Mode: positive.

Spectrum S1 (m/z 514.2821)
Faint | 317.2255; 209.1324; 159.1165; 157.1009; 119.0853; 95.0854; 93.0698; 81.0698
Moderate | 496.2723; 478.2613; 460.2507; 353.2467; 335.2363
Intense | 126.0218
Ion C26H44NO7S+, likely [M+H]+ of C26H43NO7S; structure open. Class: Steroids and steroid derivatives. Retention time: 2.5 min.
Possible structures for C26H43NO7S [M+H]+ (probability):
- 0.07 7-oxo-taurodeoxycholate, CC(CCC(=O)NCCS(=O)(=O)O)C1CCC2C3C(=O)CC4CC(O)CCC4(C)C3CC(O)C12C
- 0.06 CC(CCC(=O)NCCS(=O)(=O)O)C1CCC2C3C(=O)C(O)C4CC(O)CCC4(C)C3CCC12C (in silico)
- 0.87 none of these

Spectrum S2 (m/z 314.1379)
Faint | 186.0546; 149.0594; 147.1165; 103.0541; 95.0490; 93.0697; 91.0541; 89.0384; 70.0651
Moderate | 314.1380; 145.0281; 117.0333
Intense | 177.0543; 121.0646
C18H19NO4, seen as [M+H]+. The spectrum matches feruloyltyramine, COc1cc(C=CC(O)=NCCc2ccc(O)cc2)ccc1O (MSI level 2). Belongs to Benzenoids > Phenols. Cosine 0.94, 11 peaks. Retention time: 2.5 min.

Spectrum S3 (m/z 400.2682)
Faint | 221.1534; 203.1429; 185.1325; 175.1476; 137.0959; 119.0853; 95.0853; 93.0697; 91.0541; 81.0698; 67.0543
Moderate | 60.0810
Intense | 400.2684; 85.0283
Lipid: CAR 14:2;O2 (C21H37NO6, [M+H]+). The places of the oxygens and of any double bond are not determined. Retention time: 2.6 min.

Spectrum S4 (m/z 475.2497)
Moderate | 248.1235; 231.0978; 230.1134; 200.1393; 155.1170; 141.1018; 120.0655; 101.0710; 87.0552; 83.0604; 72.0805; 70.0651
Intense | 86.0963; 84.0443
Ion C19H35N6O8+, likely [M+H]+ of C19H34N6O8; structure open. Class: Polypeptides. Retention time: 0.9 min.
Possible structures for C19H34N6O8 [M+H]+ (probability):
- 0.16 CCC(C)C(NC(=O)C(N)CC(N)=O)C(=O)NC(CCC(N)=O)C(=O)NC(C(=O)O)C(C)O (in silico)
- 0.84 none of these

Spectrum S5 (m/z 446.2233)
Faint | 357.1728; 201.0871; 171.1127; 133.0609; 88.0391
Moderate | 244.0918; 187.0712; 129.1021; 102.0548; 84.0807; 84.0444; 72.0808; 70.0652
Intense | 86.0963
Ion C18H32N5O8+, likely [M+H]+ of C18H31N5O8; structure open. Retention time: 0.7 min.

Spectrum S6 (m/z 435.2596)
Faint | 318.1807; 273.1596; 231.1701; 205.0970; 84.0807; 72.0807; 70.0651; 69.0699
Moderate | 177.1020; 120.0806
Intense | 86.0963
Ion C22H35N4O5+, likely [M+H]+ of C22H34N4O5; structure open. Class: Polypeptides. Retention time: 2.4 min.

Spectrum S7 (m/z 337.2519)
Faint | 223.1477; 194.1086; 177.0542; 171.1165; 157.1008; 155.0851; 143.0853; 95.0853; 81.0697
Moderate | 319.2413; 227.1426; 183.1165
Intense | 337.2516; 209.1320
Tentative composition C24H33O+. Retention time: 2.7 min.

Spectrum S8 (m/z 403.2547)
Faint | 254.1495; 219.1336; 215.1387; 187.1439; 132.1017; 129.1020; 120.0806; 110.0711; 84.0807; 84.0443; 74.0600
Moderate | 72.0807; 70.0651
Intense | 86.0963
Ion C18H35N4O6+, likely [M+H]+ of C18H34N4O6; structure open. Retention time: 2.3 min.

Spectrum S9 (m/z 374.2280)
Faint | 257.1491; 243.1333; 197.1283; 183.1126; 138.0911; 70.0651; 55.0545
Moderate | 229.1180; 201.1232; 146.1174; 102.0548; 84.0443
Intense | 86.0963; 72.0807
Ion C17H32N3O6+, likely [M+H]+ of C17H31N3O6; structure open. Class: Polypeptides. Retention time: 2.3 min.

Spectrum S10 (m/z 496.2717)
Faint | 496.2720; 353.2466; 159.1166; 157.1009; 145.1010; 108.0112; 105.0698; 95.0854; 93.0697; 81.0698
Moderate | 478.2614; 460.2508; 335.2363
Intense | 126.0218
Ion formula C26H42NO6S+; adduct and structure open. Class: Steroids and steroid derivatives. Retention time: 2.5 min.

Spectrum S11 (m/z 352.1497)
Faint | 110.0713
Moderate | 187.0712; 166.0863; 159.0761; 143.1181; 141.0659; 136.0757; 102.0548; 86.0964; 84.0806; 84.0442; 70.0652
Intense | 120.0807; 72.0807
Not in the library, but it fragments like Glu-Val-Phe (CC(C)C(NC(=O)C(N)CCC(=O)O)C(=O)NC(Cc1ccccc1)C(=O)O) offset by -42.0470 = -C3H6. That gives C16H21N3O6 ([M+H]+). The link is tentative. Retention time: 1.9 min.

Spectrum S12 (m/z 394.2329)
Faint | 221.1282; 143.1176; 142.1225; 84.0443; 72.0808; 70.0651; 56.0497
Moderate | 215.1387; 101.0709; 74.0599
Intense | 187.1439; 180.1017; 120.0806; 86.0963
Ion C20H32N3O5+, likely [M+H]+ of C20H31N3O5; structure open. Class: Polypeptides. Retention time: 2.4 min.
Possible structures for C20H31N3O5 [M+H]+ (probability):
- 0.12 COC(=O)C(Cc1ccccc1)NC(=O)C(CC(C)C)NC(=O)C(N)C(C)O (in silico)
- 0.05 CCC(C)C(NC(=O)C(N)C(C)O)C(=O)NC(Cc1ccccc1)C(=O)OC (in silico)
- 0.83 none of these

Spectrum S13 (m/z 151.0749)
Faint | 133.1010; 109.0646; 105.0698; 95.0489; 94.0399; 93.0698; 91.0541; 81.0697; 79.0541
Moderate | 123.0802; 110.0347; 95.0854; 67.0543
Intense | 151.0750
Ion formula C9H11O2+; adduct and structure open. Retention time: 2.6 min.

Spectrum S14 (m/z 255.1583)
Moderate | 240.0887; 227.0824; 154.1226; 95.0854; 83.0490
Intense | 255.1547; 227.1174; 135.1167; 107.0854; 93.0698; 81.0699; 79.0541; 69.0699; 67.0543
Ion formula C14H23O4+; adduct and structure open. Retention time: 2.5 min.

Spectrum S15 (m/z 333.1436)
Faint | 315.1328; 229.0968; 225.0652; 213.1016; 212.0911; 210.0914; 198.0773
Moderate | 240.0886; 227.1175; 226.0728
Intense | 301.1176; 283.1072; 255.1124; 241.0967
Ion C17H21N2O5+, likely [M+H]+ of C17H20N2O5; structure open. Retention time: 2.5 min.

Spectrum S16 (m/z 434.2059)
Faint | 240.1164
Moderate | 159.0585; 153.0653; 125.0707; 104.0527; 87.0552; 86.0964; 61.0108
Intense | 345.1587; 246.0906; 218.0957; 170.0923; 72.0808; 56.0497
Ion C17H32N5O6S+, likely [M+H]+ of C17H31N5O6S; structure open. Class: Carboxylic acids and derivatives. Retention time: 1.5 min.
Possible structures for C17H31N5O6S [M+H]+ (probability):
- 0.18 CSCCC(NC(=O)C(N)CC(N)=O)C(=O)NC(C(=O)NC(C)C(=O)O)C(C)C (in silico)
- 0.82 none of these

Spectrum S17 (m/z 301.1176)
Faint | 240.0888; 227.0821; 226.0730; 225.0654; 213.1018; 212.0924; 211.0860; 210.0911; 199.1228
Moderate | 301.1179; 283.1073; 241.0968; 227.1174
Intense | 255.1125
Ion formula C16H17N2O4+; adduct and structure open. Retention time: 2.5 min.

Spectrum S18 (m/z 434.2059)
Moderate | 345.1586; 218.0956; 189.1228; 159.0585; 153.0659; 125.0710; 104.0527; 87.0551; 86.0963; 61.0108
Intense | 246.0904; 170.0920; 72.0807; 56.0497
Ion C17H32N5O6S+, likely [M+H]+ of C17H31N5O6S; structure open. Class: Carboxylic acids and derivatives. Retention time: 1.9 min.
Possible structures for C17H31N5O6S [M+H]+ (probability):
- 0.18 CSCCC(NC(=O)C(N)CC(N)=O)C(=O)NC(C(=O)NC(C)C(=O)O)C(C)C (in silico)
- 0.82 none of these

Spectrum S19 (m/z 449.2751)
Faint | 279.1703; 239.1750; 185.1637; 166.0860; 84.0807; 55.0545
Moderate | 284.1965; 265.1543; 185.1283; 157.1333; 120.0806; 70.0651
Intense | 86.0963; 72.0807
Ion C23H37N4O5+, likely [M+H]+ of C23H36N4O5; structure open. Class: Polypeptides. Retention time: 2.4 min.

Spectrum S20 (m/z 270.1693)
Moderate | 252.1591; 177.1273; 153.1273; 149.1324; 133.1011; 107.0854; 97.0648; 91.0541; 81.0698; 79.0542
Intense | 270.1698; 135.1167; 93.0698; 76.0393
Ion C14H24NO4+, likely [M+H]+ of C14H23NO4; structure open. Class: Carboxylic acids and derivatives. Retention time: 2.4 min.
Possible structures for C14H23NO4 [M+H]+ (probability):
- 0.12 CCCCCC1C(=O)CCC1CC(=O)NCC(=O)O (in silico)
- 0.88 none of these

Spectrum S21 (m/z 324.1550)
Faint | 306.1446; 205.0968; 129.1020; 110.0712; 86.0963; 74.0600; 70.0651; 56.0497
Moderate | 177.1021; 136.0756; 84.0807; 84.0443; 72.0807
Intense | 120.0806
Ion C15H22N3O5+, likely [M+H]+ of C15H21N3O5; structure open. Retention time: 0.8 min.
Possible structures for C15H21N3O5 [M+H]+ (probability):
- 0.30 Gly-Phe-Thr, CC(O)C(NC(=O)C(Cc1ccccc1)NC(=O)CN)C(=O)O
- 0.70 none of these

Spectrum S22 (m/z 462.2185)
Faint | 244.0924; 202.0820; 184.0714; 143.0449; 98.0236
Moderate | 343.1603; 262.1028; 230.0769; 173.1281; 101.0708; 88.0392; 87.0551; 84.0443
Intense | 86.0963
Ion C18H32N5O9+, likely [M+H]+ of C18H31N5O9; structure open. Class: Polypeptides. Retention time: 0.6 min.
Possible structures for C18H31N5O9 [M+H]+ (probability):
- 0.11 CCC(C)C(NC(=O)C(CC(=O)O)NC(=O)C(N)CC(N)=O)C(=O)NC(C(=O)O)C(C)O (in silico)
- 0.89 none of these

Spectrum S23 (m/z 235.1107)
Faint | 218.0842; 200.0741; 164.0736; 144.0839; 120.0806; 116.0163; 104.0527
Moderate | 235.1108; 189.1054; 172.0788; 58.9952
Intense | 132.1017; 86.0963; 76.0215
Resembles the [M+H]+ spectrum of Serylleucine (CC(C)CC(NC(=O)C(N)CO)C(=O)O, m/z 219.1339); the precursor differs by +S -O. Formula C9H18N2O3S, [M+H]+. The scaffold is a hypothesis. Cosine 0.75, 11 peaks. Retention time: 0.9 min.

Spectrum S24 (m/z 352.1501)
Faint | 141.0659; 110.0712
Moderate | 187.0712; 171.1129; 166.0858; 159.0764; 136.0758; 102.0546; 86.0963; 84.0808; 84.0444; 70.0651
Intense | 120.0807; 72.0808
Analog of Glu-Val-Phe (CC(C)C(NC(=O)C(N)CCC(=O)O)C(=O)NC(Cc1ccccc1)C(=O)O); mass difference -42.0470, -C3H6. That gives C16H21N3O6 ([M+H]+). The scaffold is a hypothesis. Retention time: 1.2 min.

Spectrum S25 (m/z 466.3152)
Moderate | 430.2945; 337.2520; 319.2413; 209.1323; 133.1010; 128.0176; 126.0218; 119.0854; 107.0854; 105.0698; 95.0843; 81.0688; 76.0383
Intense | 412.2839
Neutral formula C26H43NO6 ([M+H]+); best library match glycocholic acid, SMILES CC(CCC(=O)NCC(=O)O)C1CCC2C3C(O)CC4CC(O)CCC4(C)C3CC(O)C12C. (Steroids and steroid derivatives). Retention time: 2.6 min.

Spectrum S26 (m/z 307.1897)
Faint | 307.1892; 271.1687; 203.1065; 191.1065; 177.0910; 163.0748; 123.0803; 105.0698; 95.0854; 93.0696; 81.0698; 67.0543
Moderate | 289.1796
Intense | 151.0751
Ion formula C18H27O4+; adduct and structure open. Retention time: 2.6 min.

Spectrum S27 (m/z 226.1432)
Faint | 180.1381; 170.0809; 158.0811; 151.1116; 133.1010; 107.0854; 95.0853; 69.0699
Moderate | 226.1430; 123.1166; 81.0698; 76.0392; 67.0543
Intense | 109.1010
Ion formula C12H20NO3+; adduct and structure open. Class: Carboxylic acids and derivatives. Retention time: 2.6 min.

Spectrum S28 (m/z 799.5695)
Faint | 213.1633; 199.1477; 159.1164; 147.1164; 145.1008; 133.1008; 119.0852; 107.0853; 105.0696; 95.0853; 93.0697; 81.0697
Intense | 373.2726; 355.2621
Ion formula C48H79O9+; adduct and structure open. This ion alone may not settle the call. Retention time: 2.7 min.

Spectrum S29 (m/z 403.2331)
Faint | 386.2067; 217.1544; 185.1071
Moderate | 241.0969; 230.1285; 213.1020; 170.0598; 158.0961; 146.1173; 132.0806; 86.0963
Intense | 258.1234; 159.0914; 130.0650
Ion C21H31N4O4+, likely [M+H]+ of C21H30N4O4; structure open. Class: Polypeptides. Retention time: 2.5 min.
Possible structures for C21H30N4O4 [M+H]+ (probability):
- 0.43 COC(=O)C(CC(C)C)NC(=O)C(C)NC(=O)C(N)Cc1c[nH]c2ccccc12
- 0.57 none of these

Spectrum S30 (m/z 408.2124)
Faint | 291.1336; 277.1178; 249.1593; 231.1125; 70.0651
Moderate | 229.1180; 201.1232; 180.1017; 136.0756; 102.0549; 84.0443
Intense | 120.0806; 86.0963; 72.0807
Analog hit: Glu-Val-Phe | CC(C)C(NC(=O)C(N)CCC(=O)O)C(=O)NC(Cc1ccccc1)C(=O)O | [M+H]+ | delta +14.0157 | +CH2. Formula C20H29N3O6, [M+H]+. The scaffold is a hypothesis. Retention time: 2.4 min.

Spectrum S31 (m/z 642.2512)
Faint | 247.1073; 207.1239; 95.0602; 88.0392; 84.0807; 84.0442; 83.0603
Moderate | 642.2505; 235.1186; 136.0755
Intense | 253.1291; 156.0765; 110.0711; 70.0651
Ion formula C29H36N7O10+; adduct and structure open. Class: Polypeptides. Retention time: 2.1 min.

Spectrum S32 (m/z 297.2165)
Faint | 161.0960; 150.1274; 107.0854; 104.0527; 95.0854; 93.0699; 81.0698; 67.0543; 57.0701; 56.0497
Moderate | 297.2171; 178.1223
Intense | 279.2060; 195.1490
Ion formula C16H29N2O3+; adduct and structure open. Retention time: 2.7 min.

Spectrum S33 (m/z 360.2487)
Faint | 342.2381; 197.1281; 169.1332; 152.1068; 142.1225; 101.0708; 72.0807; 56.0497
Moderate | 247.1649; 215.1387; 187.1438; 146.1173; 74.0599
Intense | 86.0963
Ion C17H34N3O5+, likely [M+H]+ of C17H33N3O5; structure open. Class: Polypeptides. Retention time: 2.4 min.

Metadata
Organism or sample type: Mus musculus
Instrument: Q Exactive
Study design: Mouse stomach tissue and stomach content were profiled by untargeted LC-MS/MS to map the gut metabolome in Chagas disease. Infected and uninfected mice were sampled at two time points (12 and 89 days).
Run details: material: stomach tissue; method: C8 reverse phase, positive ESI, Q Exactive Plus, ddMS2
Data set: Mice GIMap Stomach Positive
